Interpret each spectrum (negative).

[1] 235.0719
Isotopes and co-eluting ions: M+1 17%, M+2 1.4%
72.0089 (71) C2H2NO2-
80.9650 (92)
86.0245 (98) C3H4NO2-
101.9408 (172)
120.0455 (53) C7H6NO-
131.0376 (82)
134.0607 (64) C8H8NO-
144.0453 (85) C9H6NO-
145.9305 (190)
146.0608 (275) C9H8NO-
148.0401 (999) C8H6NO2-
155.0614 (41) C10H7N2-
162.8930 (81)
163.0874 (33)
173.0716 (554) C10H9N2O-
190.0506 (201) C10H8NO3-
191.0821 (41) C10H11N2O2-
217.0615 (68) C11H9N2O3-
217.9307 (38)
235.0719 (812) C11H11N2O4- precursor
Call: Likely formula C11H12N2O4 ([M-H]-, ion C11H11N2O4-). (p = 1.00). Elutes at 70 s. Collision energy 30.
Ranked candidates for C11H12N2O4 [M-H]-: 36% Formylkynurenine, NC(CC(=O)c1ccccc1NC=O)C(=O)O; 24% 3-(3-hydroxy-2-oxo-2,3-dihydro-1H-indol-3-yl)-alanine, NC(CC1(O)C(=O)Nc2ccccc21)C(=O)O; 10% 2-amino-3-(1-hydroxy-2-oxo-3H-indol-3-yl)propanoic acid, NC(CC1C(=O)N(O)c2ccccc21)C(=O)O; 9% O=C(O)C1CC2(O)c3ccccc3NC2(O)N1; 8% O=C(O)C1CC2c3ccccc3N(O)C2(O)N1; 13% other

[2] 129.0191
44.9981 (77) CHO2-
57.0346 (36)
59.0137 (35)
85.0293 (999) C4H5O2-
85.0657 (36)
88.0402 (285)
101.0241 (73) C4H5O3-
129.0192 (426) C5H5O4- precursor
Call: Likely formula C5H6O4 ([M-H]-, ion C5H5O4-). (p = 0.95). Elutes at 70 s. Collision energy 30.
Ranked candidates for C5H6O4 [M-H]-: 33% Citraconic acid, CC(=CC(=O)O)C(=O)O; 7% 2-methyl-3,4-dioxobutanoic acid, CC(C(=O)O)C(=O)C=O; 4% O=C1CCC(C(=O)O)O1; 4% 2,5-dioxopentanoic acid, O=CCCC(=O)C(=O)O; 52% other

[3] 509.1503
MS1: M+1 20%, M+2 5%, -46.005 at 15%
59.0137 (368) C2H3O2-
71.0137 (336) C3H3O2-
89.0242 (999) C3H5O3-
97.0300 (59) C5H5O2-
101.0241 (492) C4H5O3-
113.0240 (274) C5H5O3-
119.0346 (712) C4H7O4-
125.0244 (337) C6H5O3-
131.0340 (133) C5H7O4-
139.0405 (91)
143.0348 (142) C6H7O4-
149.0452 (96) C5H9O5-
161.0454 (194) C6H9O5-
179.0561 (304) C6H11O6-
221.0659 (341) C8H13O7-
244.2259 (51)
245.0667 (83)
263.0762 (158) C10H15O8-
323.0987 (405)
Call: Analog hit: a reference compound | Cc1occc(=O)c1OC1OC(COC2OCC(O)(CO)C2O)C(O)C(O)C1O | [M+CH3COO]- | delta +30.0106 | +CH2O. So [M+CH3COO]- of C18H26O13. The formula is firmer than the structure. Elutes at 71 s. Collision energy 30.

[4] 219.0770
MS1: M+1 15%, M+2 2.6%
146.0483 (33)
157.0768 (999) C10H9N2-
175.0874 (57) C10H11N2O-
201.0666 (62) C11H9N2O2-
219.0773 (184) C11H11N2O3- precursor
Call: Likely formula C11H12N2O3 ([M-H]-, ion C11H11N2O3-). (p = 0.99). Elutes at 72 s. Collision energy 30.
Ranked candidates for C11H12N2O3 [M-H]-: 30% O=C(O)C1CC2(O)c3ccccc3NC2N1; 20% Oxindolylalanine, NC(CC1C(=O)Nc2ccccc21)C(=O)O; 6% O=C(O)C1CC2c3ccccc3NOC2N1; 44% other

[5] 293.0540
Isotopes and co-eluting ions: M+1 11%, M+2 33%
61.9883 (412)
105.9355 (96)
117.9359 (190)
125.0353 (187) C5H5N2O2-
125.8729 (215)
127.8703 (463)
130.0870 (416) C6H12NO2-
162.8389 (163)
167.0461 (126) C7H7N2O3-
203.9783 (144)
257.0778 (999) C10H13N2O6-
Call: The ion is C10H14ClN2O6-. Class: Pyrimidine nucleosides. (p = 1.00). Elutes at 72 s. Collision energy 30.

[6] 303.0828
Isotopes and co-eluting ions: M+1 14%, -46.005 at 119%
63.9240 (32)
123.9930 (31)
124.0398 (68) C6H6NO2-
125.0355 (240) C5H5N2O2-
167.0455 (236) C7H7N2O3-
214.0714 (66) C9H12NO5-
257.0775 (999) C10H13N2O6-
267.0690 (154)
Call: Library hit: 5-Methyluridine; C10H14N2O6; [M+HCOO]-; Cc1cn(C2OC(CO)C(O)C2O)c(=O)[nH]c1=O. No standard was run, so an isomer is possible. Belongs to Nucleosides, nucleotides, and analogues > Pyrimidine nucleosides. Elutes at 72 s. Collision energy 30.

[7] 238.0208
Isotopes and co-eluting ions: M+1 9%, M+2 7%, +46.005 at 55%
58.9961 (257) C2H3S-
80.9655 (44) HO3S-
120.0122 (999) C3H6NO2S-
180.0669 (53)
Call: Likely formula C7H13NO4S2 ([M-H]-, ion C7H12NO4S2-). Class: Carboxylic acids and derivatives. (p = 0.98). Elutes at 73 s. Collision energy 30.
Ranked candidates for C7H13NO4S2 [M-H]-: 13% CSC(CC(=O)O)SCC(N)C(=O)O (in silico); 6% NC(CSCSCCC(=O)O)C(=O)O (in silico); 3% COC(=O)CCSSCC(N)C(=O)O (in silico); 78% other

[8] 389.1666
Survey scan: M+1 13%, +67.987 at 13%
74.0248 (65) C2H4NO2-
110.0250 (39)
127.0502 (45) C5H7N2O2-
253.0812 (42)
266.1145 (218) C12H16N3O4-
297.9089 (40)
310.1041 (999) C13H16N3O6-
327.1284 (100)
354.1295 (300) C15H20N3O7-
371.1558 (146) C15H23N4O7-
Call: Likely formula C15H26N4O8 ([M-H]-, ion C15H25N4O8-). Class: Polypeptides. (p = 0.99). Elutes at 73 s. Collision energy 30.

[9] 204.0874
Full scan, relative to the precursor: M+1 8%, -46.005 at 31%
71.0139 (173) C3H3O2-
80.9652 (53)
88.0403 (736) C3H6NO2-
120.8830 (53)
122.9704 (45)
132.0664 (999) C5H10NO3-
204.0877 (388) C8H14NO5- precursor
Call: The ion is C8H14NO5-. (p = 1.00). Elutes at 74 s. Collision energy 30.

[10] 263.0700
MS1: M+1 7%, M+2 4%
110.0248 (210) C5H4NO2-
113.0360 (160) C4H5N2O2-
116.0175 (138) C4H6NOS-
148.0434 (984) C5H10NO2S-
159.0594 (851) C6H11N2OS-
174.8769 (167)
183.0604 (183)
201.0701 (425) C8H13N2O2S-
217.9879 (202)
228.0348 (419)
245.0589 (999) C9H13N2O4S-
Call: Likely formula C9H16N2O5S ([M-H]-, ion C9H15N2O5S-). Class: Carboxylic acids and derivatives. (p = 1.00). Elutes at 74 s. Collision energy 30.
Ranked candidates for C9H16N2O5S [M-H]-: 48% Asp-Met, CSCCC(NC(=O)C(N)CC(=O)O)C(=O)O; 52% other

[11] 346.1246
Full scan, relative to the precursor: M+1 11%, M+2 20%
51.9327 (37)
110.8638 (33)
113.0354 (63) C4H5N2O2-
115.0509 (416) C4H7N2O2-
124.0404 (106) C6H6NO2-
131.0464 (117) C4H7N2O3-
152.0716 (40)
159.0774 (117) C6H11N2O3-
168.0300 (999) C7H6NO4-
185.0572 (47) C7H9N2O4-
196.0612 (114) C9H10NO4-
284.0845 (39)
308.9731 (77)
310.9709 (74)
Call: Likely formula C13H21N3O8 ([M-H]-, ion C13H20N3O8-). (p = 0.98). Elutes at 74 s. Collision energy 30.
Ranked candidates for C13H21N3O8 [M-H]-: 20% CC(=O)NC(C(=O)NC(CC(=O)O)C(=O)NC(C)C(=O)O)C(C)O (in silico); 80% other

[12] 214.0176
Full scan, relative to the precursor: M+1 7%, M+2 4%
80.9650 (999) HO3S-
122.8941 (30)
168.8869 (43)
214.0174 (113) C8H8NO4S- precursor
Call: Likely formula C8H9NO4S ([M-H]-, ion C8H8NO4S-). (p = 0.98). Elutes at 75 s. Collision energy 30.

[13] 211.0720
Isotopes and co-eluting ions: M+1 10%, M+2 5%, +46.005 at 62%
80.9651 (94)
139.9985 (37)
167.0825 (999) C8H11N2O2-
211.0724 (815) C9H11N2O4- precursor
Call: Likely formula C9H12N2O4 ([M-H]-, ion C9H11N2O4-). (p = 0.99). Elutes at 77 s. Collision energy 30.

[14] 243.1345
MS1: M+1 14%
87.0086 (999) C3H3O3-
93.0348 (98) C6H5O-
110.0245 (144) C5H4NO2-
111.0451 (91) C6H7O2-
130.0507 (448) C5H8NO3-
137.0245 (102)
143.1188 (470) C7H15N2O-
155.0341 (81) C7H7O4-
155.0834 (106)
164.1196 (74)
171.1130 (466) C8H15N2O2-
181.1345 (540) C10H17N2O-
243.1340 (899) C11H19N2O4- precursor
Call: Likely formula C11H20N2O4 ([M-H]-, ion C11H19N2O4-). Class: Carboxylic acids and derivatives. (p = 0.97). Elutes at 81 s. Collision energy 30.
Ranked candidates for C11H20N2O4 [M-H]-: 30% CC(C)CC(N)C(=O)N1CC(O)CC1C(=O)O; 24% isoleucyl-hydroxyproline, CCC(C)C(N)C(=O)N1CC(O)CC1C(=O)O; 46% other

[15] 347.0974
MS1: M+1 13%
89.0244 (601) C3H5O3-
138.0321 (999) C7H6O3-•
139.0399 (279) C7H7O3-
161.0446 (369) C6H9O5-
222.0752 (210)
301.0919 (451) C13H17O8-
334.2074 (234)
Call: The ion is C14H19O10-. (p = 1.00). Elutes at 81 s. Collision energy 30.

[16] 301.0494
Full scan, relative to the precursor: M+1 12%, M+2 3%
80.9651 (156) HO3S-
86.0246 (90) C3H4NO2-
132.0457 (42) C8H6NO-
138.0327 (36)
157.0768 (40) C10H9N2-
201.0674 (39)
219.0771 (999) C11H11N2O3-
301.0497 (178) C11H13N2O6S- precursor
Call: Tentative composition C11H13N2O6S-. (p = 0.57). Elutes at 82 s. Collision energy 30.

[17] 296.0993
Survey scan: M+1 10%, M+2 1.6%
89.0241 (16)
150.0419 (418) C5H4N5O-
164.0574 (35) C6H6N5O-
206.0673 (50) C8H8N5O2-
296.0994 (999) C11H14N5O5- precursor
Call: Likely formula C11H15N5O5 ([M-H]-, ion C11H14N5O5-). Class: Purine nucleosides. (p = 0.99). Elutes at 84 s. Collision energy 30.
Ranked candidates for C11H15N5O5 [M-H]-: 30% 2-O-Methylguanosine, COC1C(O)C(CO)OC1n1cnc2c(=O)[nH]c(N)nc21; 4% COC1C(CO)OC(N2CN=C3C(=O)N=C(N)N=C32)C1O; 66% other

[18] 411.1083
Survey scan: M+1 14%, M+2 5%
128.0352 (177) C5H6NO3-
134.0470 (999) C5H4N5-
136.9101 (52)
Call: Likely formula C15H20N6O6S ([M-H]-, ion C15H19N6O6S-). Class: 5'-deoxyribonucleosides. (p = 0.94). Elutes at 85 s. Collision energy 30.

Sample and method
Sample origin: Mus musculus
MS platform: Thermo Orbitrap Exploris 120
Run details: extract: 80% methanol-water; time: 8 weeks; strain: C57BL/6J; treatment: sodium fluoride (gavage); dose: 12 mg/kg; material: ileal contents
Project: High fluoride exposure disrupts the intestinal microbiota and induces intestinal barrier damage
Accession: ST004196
